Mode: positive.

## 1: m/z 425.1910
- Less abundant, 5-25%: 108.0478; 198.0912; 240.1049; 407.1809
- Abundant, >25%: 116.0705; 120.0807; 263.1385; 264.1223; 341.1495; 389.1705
Ion C20H29N2O8+, likely [M+H]+ of C20H28N2O8; structure open. Likely class: Carboxylic acids and derivatives. RT = 2.3 min.
Peak assignments: 116.0705 C5H10NO2+ | 120.0807 C8H10N+ | 198.0912 C13H12NO+ | 263.1385 C14H19N2O3+ | 264.1223 C14H18NO4+ | 341.1495 C19H21N2O4+ | 389.1705 C20H25N2O6+ | 407.1809 C20H27N2O7+
Candidates for C20H28N2O8 [M+H]+, with the chance of each: O=C(CNC(Cc1ccccc1)C(=O)N1CCCC1C(=O)O)C(O)C(O)C(O)CO (in silico), p=13% | O=C(O)C1CCCN1C(=O)C(Cc1ccccc1)NCC1(O)OC(CO)C(O)C1O (in silico), p=4% | something else, p=83%

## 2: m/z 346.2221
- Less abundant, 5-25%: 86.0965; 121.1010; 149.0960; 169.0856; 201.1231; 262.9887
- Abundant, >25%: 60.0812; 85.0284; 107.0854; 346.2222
Lipid: CAR 10:1;O2 (C17H31NO6, [M+H]+). RT = 2.1 min.
Peak assignments: 60.0812 C3H10N+ | 85.0284 C4H5O2+ | 86.0965 C5H12N+ | 107.0854 C8H11+ | 121.1010 C9H13+ | 149.0960 C10H13O+ | 169.0856 C9H13O3+ | 346.2222 C17H32NO6+ (precursor)

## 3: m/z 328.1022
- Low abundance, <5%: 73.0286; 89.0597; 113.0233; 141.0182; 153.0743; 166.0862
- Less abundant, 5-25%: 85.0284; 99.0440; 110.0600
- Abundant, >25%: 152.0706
[M+H]+ of Acetaminophen glucuronide (C14H17NO8); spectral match. CC(=O)Nc1ccc(OC2OC(C(=O)O)C(O)C(O)C2O)cc1 Isomers are not excluded. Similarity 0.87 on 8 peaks. RT = 2.2 min.
Peak assignments: 73.0286 C3H5O2+ | 85.0284 C4H5O2+ | 110.0600 C6H8NO+ | 113.0233 C5H5O3+ | 141.0182 C6H5O4+ | 152.0706 C8H10NO2+

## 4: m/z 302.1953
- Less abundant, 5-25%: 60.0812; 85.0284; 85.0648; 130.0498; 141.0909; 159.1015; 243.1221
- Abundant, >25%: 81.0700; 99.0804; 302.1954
Ion C15H28NO5+, likely [M+H]+ of C15H27NO5; structure open. RT = 2.3 min.
Peak assignments: 60.0812 C3H10N+ | 81.0700 C6H9+ | 85.0284 C4H5O2+ | 85.0648 C5H9O+ | 99.0804 C6H11O+ | 130.0498 C5H8NO3+ | 141.0909 C8H13O2+ | 159.1015 C8H15O3+ | 243.1221 C12H19O5+ | 302.1954 C15H28NO5+ (precursor)
Candidates for C15H27NO5 [M+H]+, with the chance of each: CC1CCCC(CC(=O)OC(CC(=O)[O-])C[N+](C)(C)C)O1 (in silico), p=12% | CCC1CCC(CC(=O)OC(CC(=O)[O-])C[N+](C)(C)C)O1 (in silico), p=3% | something else, p=85%

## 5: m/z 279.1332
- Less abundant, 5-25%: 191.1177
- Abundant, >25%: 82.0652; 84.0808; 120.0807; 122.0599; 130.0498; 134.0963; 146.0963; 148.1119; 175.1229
Tentative composition C14H19N2O4+. RT = 2.4 min.
Peak assignments: 82.0652 C5H8N+ | 84.0808 C5H10N+ | 120.0807 C8H10N+ | 122.0599 C7H8NO+ | 130.0498 C5H8NO3+ | 134.0963 C9H12N+ | 146.0963 C10H12N+ | 148.1119 C10H14N+ | 175.1229 C11H15N2+ | 191.1177 C11H15N2O+

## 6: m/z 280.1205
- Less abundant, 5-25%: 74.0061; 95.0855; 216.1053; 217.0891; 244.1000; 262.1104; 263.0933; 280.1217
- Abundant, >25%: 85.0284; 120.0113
Ion C11H22NO5S+, likely [M+H]+ of C11H21NO5S; structure open. RT = 2.2 min.
Peak assignments: 74.0061 C2H4NS+ | 85.0284 C4H5O2+ | 95.0855 C7H11+ | 120.0113 C3H6NO2S+ | 216.1053 C10H18NO2S+ | 217.0891 C10H17O3S+ | 244.1000 C11H18NO3S+ | 262.1104 C11H20NO4S+ | 280.1217 C11H22NO5S+ (precursor)
Candidates for C11H21NO5S [M+H]+, with the chance of each: CCCCCC(O)C(SCC(N)C(=O)O)C(=O)O (in silico), p=15% | something else, p=85%

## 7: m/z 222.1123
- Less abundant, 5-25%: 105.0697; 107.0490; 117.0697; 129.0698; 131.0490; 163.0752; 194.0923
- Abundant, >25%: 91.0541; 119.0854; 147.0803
Ion formula C12H16NO3+; adduct and structure open. RT = 2.3 min.
Peak assignments: 91.0541 C7H7+ | 105.0697 C8H9+ | 107.0490 C7H7O+ | 117.0697 C9H9+ | 119.0854 C9H11+ | 129.0698 C10H9+ | 131.0490 C9H7O+ | 147.0803 C10H11O+ | 163.0752 C10H11O2+

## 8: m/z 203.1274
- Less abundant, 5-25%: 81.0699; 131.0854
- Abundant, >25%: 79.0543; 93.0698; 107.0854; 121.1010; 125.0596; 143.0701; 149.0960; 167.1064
Ion C10H19O4+, likely [M+H]+ of C10H18O4; structure open. RT = 2.2 min.
Peak assignments: 79.0543 C6H7+ | 81.0699 C6H9+ | 93.0698 C7H9+ | 107.0854 C8H11+ | 121.1010 C9H13+ | 125.0596 C7H9O2+ | 131.0854 C10H11+ | 143.0701 C7H11O3+ | 149.0960 C10H13O+ | 167.1064 C10H15O2+

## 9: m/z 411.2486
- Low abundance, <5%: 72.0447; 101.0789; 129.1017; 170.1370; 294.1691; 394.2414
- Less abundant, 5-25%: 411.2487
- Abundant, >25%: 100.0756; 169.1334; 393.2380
Tentative composition C21H35N2O6+. RT = 2.0 min.
Peak assignments: 100.0756 C5H10NO+ | 169.1334 C9H17N2O+ | 393.2380 C21H33N2O5+ | 411.2487 C21H35N2O6+ (precursor)

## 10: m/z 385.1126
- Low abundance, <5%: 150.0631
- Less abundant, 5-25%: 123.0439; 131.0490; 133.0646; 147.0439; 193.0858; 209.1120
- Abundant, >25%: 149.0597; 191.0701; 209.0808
Ion formula C17H21O10+; adduct and structure open. RT = 2.1 min.
Peak assignments: 123.0439 C7H7O2+ | 131.0490 C9H7O+ | 133.0646 C9H9O+ | 147.0439 C9H7O2+ | 149.0597 C9H9O2+ | 191.0701 C11H11O3+ | 193.0858 C11H13O3+ | 209.0808 C11H13O4+

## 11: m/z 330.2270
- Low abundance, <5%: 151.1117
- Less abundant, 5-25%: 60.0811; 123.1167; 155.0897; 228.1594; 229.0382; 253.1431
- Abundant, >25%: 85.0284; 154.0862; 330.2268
Ion formula C17H32NO5+; adduct and structure open. Likely class: Fatty Acyls. RT = 2.3 min.
Peak assignments: 60.0811 C3H10N+ | 85.0284 C4H5O2+ | 123.1167 C9H15+ | 151.1117 C10H15O+ | 154.0862 C8H12NO2+ | 228.1594 C12H22NO3+ | 253.1431 C14H21O4+ | 330.2268 C17H32NO5+ (precursor)

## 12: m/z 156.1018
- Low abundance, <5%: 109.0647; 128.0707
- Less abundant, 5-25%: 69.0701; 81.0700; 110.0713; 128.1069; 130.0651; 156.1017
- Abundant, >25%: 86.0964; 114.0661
Ion formula C8H14NO2+; adduct and structure open. RT = 2.1 min.
Peak assignments: 69.0701 C5H9+ | 81.0700 C6H9+ | 86.0964 C5H12N+ | 128.1069 C7H14NO+ | 156.1017 C8H14NO2+ (precursor)
Candidates, with the chance of each: N-Acetyl-allo-isoleucine, CCC(C)C(NC(C)=O)C(=O)O as [M+H-H2O]+, p=12% | 4-butyl-2-methyl-4H-1,3-oxazol-5-one, CCCCC1N=C(C)OC1=O as [M+H]+, p=7% | N-acetyl-l-leucine, CC(=O)NC(CC(C)C)C(=O)O as [M+H-H2O]+, p=6% | 4-[(2S)-butan-2-yl]-2-methyl-4H-1,3-oxazol-5-one, CCC(C)C1N=C(C)OC1=O as [M+H]+, p=5% | 2-methyl-4-(2-methylpropyl)-4H-1,3-oxazol-5-one, CC1=NC(CC(C)C)C(=O)O1 as [M+H]+, p=4% | something else, p=66%

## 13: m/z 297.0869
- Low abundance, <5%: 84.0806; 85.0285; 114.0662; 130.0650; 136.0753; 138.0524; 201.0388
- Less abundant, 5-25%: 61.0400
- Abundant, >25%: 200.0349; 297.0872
Ion C11H18N2NaO4S+, likely [M+Na]+ of C11H18N2O4S; structure open. Another ion of the same compound would help confirm this. RT = 2.3 min.
Peak assignments: 84.0806 C5H10N+ | 85.0285 C4H5O2+ | 130.0650 C9H8N+ | 136.0753 C8H10NO+ | 138.0524 C5H9NNaO2+ | 200.0349 C6H11NNaO3S+ | 297.0872 C11H18N2NaO4S+ (precursor)

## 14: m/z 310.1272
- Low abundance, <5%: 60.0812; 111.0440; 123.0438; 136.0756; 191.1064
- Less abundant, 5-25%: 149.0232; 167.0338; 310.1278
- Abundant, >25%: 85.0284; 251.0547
Ion formula C15H20NO6+; adduct and structure open. RT = 2.3 min.
Peak assignments: 85.0284 C4H5O2+ | 149.0232 C8H5O3+ | 167.0338 C8H7O4+ | 251.0547 C12H11O6+ | 310.1278 C15H20NO6+ (precursor)

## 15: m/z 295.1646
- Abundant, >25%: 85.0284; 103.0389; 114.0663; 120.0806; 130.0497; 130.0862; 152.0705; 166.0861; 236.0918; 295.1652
Ion C15H23N2O4+, likely [M+H]+ of C15H22N2O4; structure open. RT = 2.2 min.
Peak assignments: 85.0284 C4H5O2+ | 103.0389 C4H7O3+ | 120.0806 C8H10N+ | 130.0497 C5H8NO3+ | 130.0862 C6H12NO2+ | 152.0705 C8H10NO2+ | 166.0861 C9H12NO2+ | 236.0918 C12H14NO4+ | 295.1652 C15H23N2O4+ (precursor)

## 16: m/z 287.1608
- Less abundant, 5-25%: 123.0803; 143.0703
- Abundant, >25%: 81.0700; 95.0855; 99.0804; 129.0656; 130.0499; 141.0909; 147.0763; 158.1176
Ion C13H23N2O5+, likely [M+H]+ of C13H22N2O5; structure open. RT = 2.1 min.
Peak assignments: 81.0700 C6H9+ | 95.0855 C7H11+ | 99.0804 C6H11O+ | 123.0803 C8H11O+ | 129.0656 C5H9N2O2+ | 130.0499 C5H8NO3+ | 141.0909 C8H13O2+ | 143.0703 C7H11O3+ | 147.0763 C5H11N2O3+ | 158.1176 C8H16NO2+

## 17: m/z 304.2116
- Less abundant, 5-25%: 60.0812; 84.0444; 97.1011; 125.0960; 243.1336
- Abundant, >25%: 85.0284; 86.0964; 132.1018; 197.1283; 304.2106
acylcarnitine; CAR 8:0;O; C15H29NO5; [M+H]+. RT = 2.1 min.
Peak assignments: 60.0812 C3H10N+ | 84.0444 C4H6NO+ | 85.0284 C4H5O2+ | 86.0964 C5H12N+ | 97.1011 C7H13+ | 125.0960 C8H13O+ | 132.1018 C6H14NO2+ | 304.2106 C15H30NO5+ (precursor)

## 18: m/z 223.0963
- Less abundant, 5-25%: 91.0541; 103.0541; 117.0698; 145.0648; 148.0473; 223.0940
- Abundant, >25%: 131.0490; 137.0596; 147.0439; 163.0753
Ion formula C12H15O4+; adduct and structure open. RT = 2.3 min.
Peak assignments: 91.0541 C7H7+ | 103.0541 C8H7+ | 117.0698 C9H9+ | 131.0490 C9H7O+ | 137.0596 C8H9O2+ | 145.0648 C10H9O+ | 147.0439 C9H7O2+ | 163.0753 C10H11O2+ | 223.0940 C12H15O4+ (precursor)

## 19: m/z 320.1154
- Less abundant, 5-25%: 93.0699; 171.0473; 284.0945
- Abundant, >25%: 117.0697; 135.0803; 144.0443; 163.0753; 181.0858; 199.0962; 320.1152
Ion C13H22NO6S+, likely [M+H]+ of C13H21NO6S; structure open. Likely class: Carboxylic acids and derivatives. RT = 2.4 min.
Peak assignments: 93.0699 C7H9+ | 117.0697 C9H9+ | 135.0803 C9H11O+ | 144.0443 C9H6NO+ | 163.0753 C10H11O2+ | 171.0473 C8H11O2S+ | 181.0858 C10H13O3+ | 199.0962 C10H15O4+ | 284.0945 C13H18NO4S+ | 320.1152 C13H22NO6S+ (precursor)

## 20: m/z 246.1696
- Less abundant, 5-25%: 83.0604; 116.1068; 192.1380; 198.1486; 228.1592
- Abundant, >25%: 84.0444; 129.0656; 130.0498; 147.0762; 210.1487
Ion formula C12H24NO4+; adduct and structure open. RT = 2.2 min.
Peak assignments: 84.0444 C4H6NO+ | 116.1068 C6H14NO+ | 130.0498 C5H8NO3+ | 192.1380 C12H18NO+ | 198.1486 C11H20NO2+ | 210.1487 C12H20NO2+ | 228.1592 C12H22NO3+

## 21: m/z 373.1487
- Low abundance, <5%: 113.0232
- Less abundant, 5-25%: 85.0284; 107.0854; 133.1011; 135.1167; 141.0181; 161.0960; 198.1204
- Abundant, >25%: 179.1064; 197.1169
Ion C17H25O9+, likely [M+H]+ of C17H24O9; structure open. RT = 2.4 min.
Peak assignments: 85.0284 C4H5O2+ | 107.0854 C8H11+ | 133.1011 C10H13+ | 135.1167 C10H15+ | 141.0181 C6H5O4+ | 161.0960 C11H13O+ | 179.1064 C11H15O2+ | 197.1169 C11H17O3+
Candidates for C17H24O9 [M+H]+, with the chance of each: CC1(C)CC(OC2OC(C(=O)O)C(O)C(O)C2O)CC2(C)OC(=O)C=C12 (in silico), p=18% | something else, p=82%

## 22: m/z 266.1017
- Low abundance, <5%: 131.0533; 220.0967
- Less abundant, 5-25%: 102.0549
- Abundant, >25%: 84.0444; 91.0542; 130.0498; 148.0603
Putatively N-Phenylacetylglutamic acid (C13H15NO5, [M+H]+): C(CC(=O)O)C(NC(=O)Cc1ccccc1)C(=O)O. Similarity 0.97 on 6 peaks. RT = 2.3 min.
Peak assignments: 84.0444 C4H6NO+ | 91.0542 C7H7+ benzyl/tropylium | 102.0549 C4H8NO2+ | 130.0498 C5H8NO3+ | 148.0603 C5H10NO4+ from *NC(CCC(=O)O)C(=O)O | 220.0967 C12H14NO3+

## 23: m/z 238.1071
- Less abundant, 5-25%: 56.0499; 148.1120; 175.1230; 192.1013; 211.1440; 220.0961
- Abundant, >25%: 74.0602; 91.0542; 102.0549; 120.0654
C12H15NO4, [M+H]+, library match (level 2). SMILES CC(O)C(NC(=O)Cc1ccccc1)C(=O)O. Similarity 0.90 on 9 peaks. RT = 2.3 min.
Peak assignments: 56.0499 C3H6N+ | 74.0602 C3H8NO+ | 91.0542 C7H7+ benzyl/tropylium | 102.0549 C4H8NO2+ | 120.0654 C4H10NO3+ from *NC(C(=O)O)C(C)O | 192.1013 C11H14NO2+ | 220.0961 C12H14NO3+

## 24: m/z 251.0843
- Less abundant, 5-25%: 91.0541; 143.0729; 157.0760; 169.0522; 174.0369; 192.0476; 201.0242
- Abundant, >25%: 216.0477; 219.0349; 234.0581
Ion C12H15N2O2S+, likely [M+H]+ of C12H14N2O2S; structure open. RT = 2.2 min.
Peak assignments: 91.0541 C7H7+ | 157.0760 C10H9N2+ | 169.0522 C11H7NO+• | 174.0369 C10H8NS+ | 192.0476 C10H10NOS+ | 216.0477 C12H10NOS+ | 219.0349 C11H9NO2S+• | 234.0581 C12H12NO2S+
Candidates for C12H14N2O2S [M+H]+, with the chance of each: CSc1[nH]c2ccccc2c1CC(N)C(=O)O (in silico), p=18% | something else, p=82%

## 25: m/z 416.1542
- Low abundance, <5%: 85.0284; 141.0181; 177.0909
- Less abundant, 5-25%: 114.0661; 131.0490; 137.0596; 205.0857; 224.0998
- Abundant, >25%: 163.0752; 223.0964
Ion C18H26NO10+, likely [M+NH4]+ of C18H22O10; structure open. RT = 2.3 min.
Peak assignments: 131.0490 C9H7O+ | 137.0596 C8H9O2+ | 163.0752 C10H11O2+ | 177.0909 C11H13O2+ | 205.0857 C12H13O3+ | 223.0964 C12H15O4+
Candidates for C18H22O10 [M+NH4]+, with the chance of each: COc1cc(CC2CCC(=O)O2)ccc1OC1OC(C(=O)O)C(O)C(O)C1O, p=25% | COc1ccc(CC2CCC(=O)O2)cc1OC1OC(C(=O)O)C(O)C(O)C1O, p=7% | something else, p=68%

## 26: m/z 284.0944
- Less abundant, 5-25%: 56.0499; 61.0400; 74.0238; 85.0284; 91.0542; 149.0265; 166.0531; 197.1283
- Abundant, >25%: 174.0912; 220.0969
Ion C13H18NO4S+, likely [M+H]+ of C13H17NO4S; structure open. RT = 2.0 min.
Peak assignments: 56.0499 C3H6N+ | 74.0238 C2H4NO2+ | 85.0284 C4H5O2+ | 91.0542 C7H7+ | 149.0265 C5H9O3S+ | 166.0531 C5H12NO3S+ | 174.0912 C11H12NO+ | 220.0969 C12H14NO3+
Candidates for C13H17NO4S [M+H]+, with the chance of each: 4-methylsulfinyl-2-[(2-phenylacetyl)amino]butanoic acid, CS(=O)CCC(NC(=O)Cc1ccccc1)C(=O)O (in silico), p=22% | something else, p=78%

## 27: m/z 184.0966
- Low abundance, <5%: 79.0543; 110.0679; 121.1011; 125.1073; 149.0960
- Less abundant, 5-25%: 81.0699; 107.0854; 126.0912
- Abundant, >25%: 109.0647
Ion C9H14NO3+, likely [M+H]+ of C9H13NO3; structure open. RT = 2.3 min.
Peak assignments: 81.0699 C6H9+ | 107.0854 C8H11+ | 109.0647 C7H9O+ | 126.0912 C7H12NO+

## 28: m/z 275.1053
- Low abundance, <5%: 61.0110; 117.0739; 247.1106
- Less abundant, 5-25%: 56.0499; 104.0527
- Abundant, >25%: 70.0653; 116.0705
Ion C11H19N2O4S+, likely [M+H]+ of C11H18N2O4S; structure open. Likely class: Carboxylic acids and derivatives. RT = 2.2 min.
Peak assignments: 56.0499 C3H6N+ | 70.0653 C4H8N+ | 104.0527 C4H10NS+ | 116.0705 C5H10NO2+
Candidates for C11H18N2O4S [M+H]+, with the chance of each: CSCCC(NC=O)C(=O)N1CCCC1C(=O)O (in silico), p=23% | something else, p=77%

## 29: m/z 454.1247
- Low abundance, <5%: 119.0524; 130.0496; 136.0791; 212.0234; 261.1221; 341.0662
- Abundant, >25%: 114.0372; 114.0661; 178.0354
No annotation. RT = 2.2 min

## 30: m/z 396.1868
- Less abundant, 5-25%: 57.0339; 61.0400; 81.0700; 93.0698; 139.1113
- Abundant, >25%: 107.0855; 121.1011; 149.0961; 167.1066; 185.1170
Ion C16H30NO10+, likely [M+NH4]+ of C16H26O10; structure open. RT = 2.1 min.
Peak assignments: 57.0339 C3H5O+ | 81.0700 C6H9+ | 93.0698 C7H9+ | 107.0855 C8H11+ | 121.1011 C9H13+ | 139.1113 C9H15O+ | 149.0961 C10H13O+ | 167.1066 C10H15O2+ | 185.1170 C10H17O3+

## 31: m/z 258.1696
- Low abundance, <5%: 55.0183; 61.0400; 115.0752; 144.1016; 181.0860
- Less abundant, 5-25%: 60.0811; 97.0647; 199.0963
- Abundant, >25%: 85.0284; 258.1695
[M+H]+ of CAR 6:1, C13H23NO4 (rule-based lipid annotation). Double-bond position and branching are not determined. RT = 2.1 min.
Peak assignments: 60.0811 C3H10N+ | 85.0284 C4H5O2+ | 97.0647 C6H9O+ | 115.0752 C6H11O2+ | 199.0963 C10H15O4+ | 258.1695 C13H24NO4+ (precursor)

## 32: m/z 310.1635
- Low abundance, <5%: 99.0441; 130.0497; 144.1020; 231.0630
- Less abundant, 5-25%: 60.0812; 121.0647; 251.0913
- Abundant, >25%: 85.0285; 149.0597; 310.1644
Ion formula C16H24NO5+; adduct and structure open. Likely class: Fatty Acyls. RT = 2.1 min.
Peak assignments: 60.0812 C3H10N+ | 85.0285 C4H5O2+ | 121.0647 C8H9O+ | 130.0497 C5H8NO3+ | 149.0597 C9H9O2+ | 251.0913 C13H15O5+ | 310.1644 C16H24NO5+ (precursor)

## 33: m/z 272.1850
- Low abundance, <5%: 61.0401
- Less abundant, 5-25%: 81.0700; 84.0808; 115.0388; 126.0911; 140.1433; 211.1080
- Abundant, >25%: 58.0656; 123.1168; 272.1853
Ion C14H26NO4+, likely [M+H]+ of C14H25NO4; structure open. RT = 2.2 min.
Peak assignments: 58.0656 C3H8N+ | 81.0700 C6H9+ | 84.0808 C5H10N+ | 115.0388 C5H7O3+ | 123.1168 C9H15+ | 126.0911 C7H12NO+ | 140.1433 C9H18N+ | 272.1853 C14H26NO4+ (precursor)
Candidates for C14H25NO4 [M+H]+, with the chance of each: COC(=O)CCC(=O)OC1CC(C)(C)NC(C)(C)C1, p=25% | CC1(C)CC(OC(=O)CCCC(=O)O)CC(C)(C)N1, p=23% | CC(CC(=O)OC1CC(C)(C)NC(C)(C)C1)C(=O)O, p=4% | something else, p=48%

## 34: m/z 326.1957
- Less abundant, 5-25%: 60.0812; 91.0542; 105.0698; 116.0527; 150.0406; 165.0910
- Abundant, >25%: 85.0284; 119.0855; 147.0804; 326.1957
[M+H]+ of CAR 10:3;O, C17H27NO5 (rule-based lipid annotation). RT = 2.3 min.
Peak assignments: 60.0812 C3H10N+ | 85.0284 C4H5O2+ | 91.0542 C7H7+ | 105.0698 C8H9+ | 119.0855 C9H11+ | 147.0804 C10H11O+ | 150.0406 C4H8NO5+ | 165.0910 C10H13O2+ | 326.1957 C17H28NO5+ (precursor)

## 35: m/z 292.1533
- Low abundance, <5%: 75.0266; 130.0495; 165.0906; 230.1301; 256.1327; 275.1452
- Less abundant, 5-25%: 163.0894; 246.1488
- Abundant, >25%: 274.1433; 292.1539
Ion C16H22NO4+, likely [M+H]+ of C16H21NO4; structure open. RT = 2.1 min.
Peak assignments: 130.0495 C5H8NO3+ | 165.0906 C10H13O2+ | 246.1488 C15H20NO2+ | 256.1327 C16H18NO2+ | 274.1433 C16H20NO3+ | 292.1539 C16H22NO4+ (precursor)
Candidates for C16H21NO4 [M+H]+, with the chance of each: O=C1CC2CC3C(=O)C4(O)N5CCCC13C4(C2)C(O)CC5, p=20% | O=C1C=C2C(O)(CCCN3CCC4=CCC(O)CC423)CO1, p=4% | something else, p=76%

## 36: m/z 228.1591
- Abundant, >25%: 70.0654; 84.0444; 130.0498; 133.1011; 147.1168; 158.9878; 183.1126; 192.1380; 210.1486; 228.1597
Ion formula C12H22NO3+; adduct and structure open. RT = 2.2 min.
Peak assignments: 70.0654 C4H8N+ | 84.0444 C4H6NO+ | 130.0498 C5H8NO3+ | 133.1011 C10H13+ | 147.1168 C11H15+ | 192.1380 C12H18NO+ | 210.1486 C12H20NO2+ | 228.1597 C12H22NO3+ (precursor)

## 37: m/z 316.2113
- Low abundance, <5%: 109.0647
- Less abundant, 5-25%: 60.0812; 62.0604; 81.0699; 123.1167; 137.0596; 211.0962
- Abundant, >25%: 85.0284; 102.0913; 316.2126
Lipid: CAR 9:1;O (C16H29NO5, [M+H]+). The places of the oxygens and of any double bond are not determined. RT = 2.0 min.
Peak assignments: 60.0812 C3H10N+ | 62.0604 C2H8NO+ | 81.0699 C6H9+ | 85.0284 C4H5O2+ | 102.0913 C5H12NO+ | 109.0647 C7H9O+ | 123.1167 C9H15+ | 137.0596 C8H9O2+ | 316.2126 C16H30NO5+ (precursor)

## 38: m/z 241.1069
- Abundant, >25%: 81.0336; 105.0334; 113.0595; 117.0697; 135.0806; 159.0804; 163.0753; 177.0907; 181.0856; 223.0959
Ion formula C12H17O5+; adduct and structure open. RT = 2.0 min.
Peak assignments: 81.0336 C5H5O+ | 105.0334 C7H5O+ | 113.0595 C6H9O2+ | 117.0697 C9H9+ | 135.0806 C9H11O+ | 159.0804 C11H11O+ | 163.0753 C10H11O2+ | 177.0907 C11H13O2+ | 181.0856 C10H13O3+ | 223.0959 C12H15O4+

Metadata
Organism or sample type: Homo sapiens
Instrument: Q Exactive
Method: C18 RP-UHPLC, positive mode, Q Exactive
Material: urine
Clinical group: type 1 diabetes, overweight
Study: IIN - Seed Urine Data
Keywords: Urine, Diabetes, Human
